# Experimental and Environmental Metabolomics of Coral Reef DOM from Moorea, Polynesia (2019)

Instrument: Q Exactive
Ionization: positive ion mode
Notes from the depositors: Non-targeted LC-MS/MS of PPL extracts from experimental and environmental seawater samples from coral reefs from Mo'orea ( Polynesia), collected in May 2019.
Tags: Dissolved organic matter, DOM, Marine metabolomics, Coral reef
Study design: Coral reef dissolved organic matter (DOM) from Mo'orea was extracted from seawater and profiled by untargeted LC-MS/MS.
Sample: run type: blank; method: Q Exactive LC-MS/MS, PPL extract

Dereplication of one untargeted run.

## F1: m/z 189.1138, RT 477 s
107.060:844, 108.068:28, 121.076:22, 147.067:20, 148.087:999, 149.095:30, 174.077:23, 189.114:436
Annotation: Ion formula C10H13N4+; adduct and structure open. Estimated probability 0.99.
Peaks: m/z 189.114 precursor; m/z 148.087 C8H10N3+; m/z 107.060 C6H7N2+

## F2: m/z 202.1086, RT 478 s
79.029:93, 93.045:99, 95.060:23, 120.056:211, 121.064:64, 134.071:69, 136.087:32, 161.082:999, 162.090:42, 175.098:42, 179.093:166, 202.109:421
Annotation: Ion formula C10H12N5+; adduct and structure open. Estimated probability 0.99.
Peaks: m/z 202.109 precursor; m/z 175.098 C9H11N4+; m/z 161.082 C8H9N4+; m/z 134.071 C7H8N3+; m/z 120.056 C6H6N3+; m/z 93.045 C5H5N2+; m/z 79.029 C4H3N2+

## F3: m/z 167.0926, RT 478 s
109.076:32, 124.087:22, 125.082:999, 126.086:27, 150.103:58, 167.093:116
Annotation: Ion C7H11N4O+, likely [M+H]+ of C7H10N4O; structure open. Likely class: Organonitrogen compounds. Estimated probability 0.95.
Peaks: m/z 167.093 precursor; m/z 125.082 C5H9N4+
Candidates for C7H10N4O [M+H]+, with the chance of each: CC(=O)Nc1nc(C)nc(C)n1 (in silico): 0.06; CC(=O)Nc1nnc(C)c(C)n1 (in silico): 0.05; N-[6-(methylamino)pyrimidin-4-yl]acetamide, CNc1cc(NC(C)=O)ncn1: 0.04; something else: 0.85

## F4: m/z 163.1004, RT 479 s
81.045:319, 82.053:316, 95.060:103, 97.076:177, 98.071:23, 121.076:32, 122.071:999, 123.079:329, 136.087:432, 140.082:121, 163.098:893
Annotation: Ion formula C8H11N4+; adduct and structure open. Estimated probability 0.92.
Peaks: m/z 163.098 precursor; m/z 136.087 C7H10N3+; m/z 123.079 C6H9N3+•; m/z 122.071 C6H8N3+; m/z 97.076 C5H9N2+; m/z 95.060 C5H7N2+; m/z 81.045 C4H5N2+

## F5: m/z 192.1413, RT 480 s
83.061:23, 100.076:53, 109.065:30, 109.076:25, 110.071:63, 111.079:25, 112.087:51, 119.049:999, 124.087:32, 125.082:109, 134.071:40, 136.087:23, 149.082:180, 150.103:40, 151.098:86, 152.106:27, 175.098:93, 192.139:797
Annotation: Ion formula C12H18NO+; adduct and structure open. Estimated probability 0.92.
Peaks: m/z 192.139 precursor; m/z 119.049 C8H7O+; m/z 100.076 C5H10NO+

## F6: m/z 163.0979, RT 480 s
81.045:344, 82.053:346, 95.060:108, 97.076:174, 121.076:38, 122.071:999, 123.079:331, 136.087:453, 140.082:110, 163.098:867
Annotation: Ion formula C8H11N4+; adduct and structure open. Estimated probability 1.00.
Peaks: m/z 163.098 precursor; m/z 136.087 C7H10N3+; m/z 123.079 C6H9N3+•; m/z 122.071 C6H8N3+; m/z 97.076 C5H9N2+; m/z 95.060 C5H7N2+; m/z 81.045 C4H5N2+

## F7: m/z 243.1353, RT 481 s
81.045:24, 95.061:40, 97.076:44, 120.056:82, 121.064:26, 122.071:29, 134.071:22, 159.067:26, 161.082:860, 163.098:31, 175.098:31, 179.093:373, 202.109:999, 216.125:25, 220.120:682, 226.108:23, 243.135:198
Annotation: Ion formula C12H15N6+; adduct and structure open. Another ion of the same compound would help confirm this. Estimated probability 0.97.
Peaks: m/z 243.135 precursor; m/z 202.109 C10H12N5+; m/z 161.082 C8H9N4+; m/z 120.056 C6H6N3+; m/z 97.076 C5H9N2+

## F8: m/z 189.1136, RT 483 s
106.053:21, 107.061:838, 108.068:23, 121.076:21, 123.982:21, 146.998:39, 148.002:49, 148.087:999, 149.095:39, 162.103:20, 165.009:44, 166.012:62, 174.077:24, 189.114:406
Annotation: Ion formula C10H13N4+; adduct and structure open. Estimated probability 0.99.
Peaks: m/z 189.114 precursor; m/z 148.087 C8H10N3+; m/z 107.061 C6H7N2+

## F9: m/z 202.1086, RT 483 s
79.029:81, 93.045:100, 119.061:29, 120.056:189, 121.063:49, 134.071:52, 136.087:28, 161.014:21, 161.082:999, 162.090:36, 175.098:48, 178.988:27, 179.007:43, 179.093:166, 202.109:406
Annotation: Ion formula C10H12N5+; adduct and structure open. Estimated probability 0.99.
Peaks: m/z 202.109 precursor; m/z 175.098 C9H11N4+; m/z 161.082 C8H9N4+; m/z 134.071 C7H8N3+; m/z 120.056 C6H6N3+; m/z 93.045 C5H5N2+; m/z 79.029 C4H3N2+

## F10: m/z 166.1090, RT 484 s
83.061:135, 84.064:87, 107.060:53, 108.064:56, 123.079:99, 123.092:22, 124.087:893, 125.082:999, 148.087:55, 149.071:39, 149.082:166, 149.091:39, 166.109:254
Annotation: Ion formula C7H12N5+; adduct and structure open. Estimated probability 1.00.
Peaks: m/z 166.109 precursor; m/z 149.082 C7H9N4+; m/z 125.082 C5H9N4+; m/z 124.087 C6H10N3+; m/z 107.060 C6H7N2+; m/z 83.061 C4H7N2+

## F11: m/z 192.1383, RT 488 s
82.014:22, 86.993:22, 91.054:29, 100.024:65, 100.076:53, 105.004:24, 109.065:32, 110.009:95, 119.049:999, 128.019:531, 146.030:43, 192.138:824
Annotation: Ion formula C12H18NO+; adduct and structure open. Estimated probability 1.00.
Peaks: m/z 192.138 precursor; m/z 119.049 C8H7O+; m/z 100.076 C5H10NO+

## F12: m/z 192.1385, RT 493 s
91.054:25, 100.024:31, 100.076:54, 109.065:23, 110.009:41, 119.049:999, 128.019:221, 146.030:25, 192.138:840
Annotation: Ion formula C12H18NO+; adduct and structure open. Likely class: Benzene and substituted derivatives. Estimated probability 1.00.
Peaks: m/z 192.138 precursor; m/z 119.049 C8H7O+; m/z 100.076 C5H10NO+

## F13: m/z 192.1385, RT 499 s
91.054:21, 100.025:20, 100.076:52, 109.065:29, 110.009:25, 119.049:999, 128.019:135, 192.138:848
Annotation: Ion formula C12H18NO+; adduct and structure open. Estimated probability 1.00.
Peaks: m/z 192.138 precursor; m/z 119.049 C8H7O+; m/z 100.076 C5H10NO+
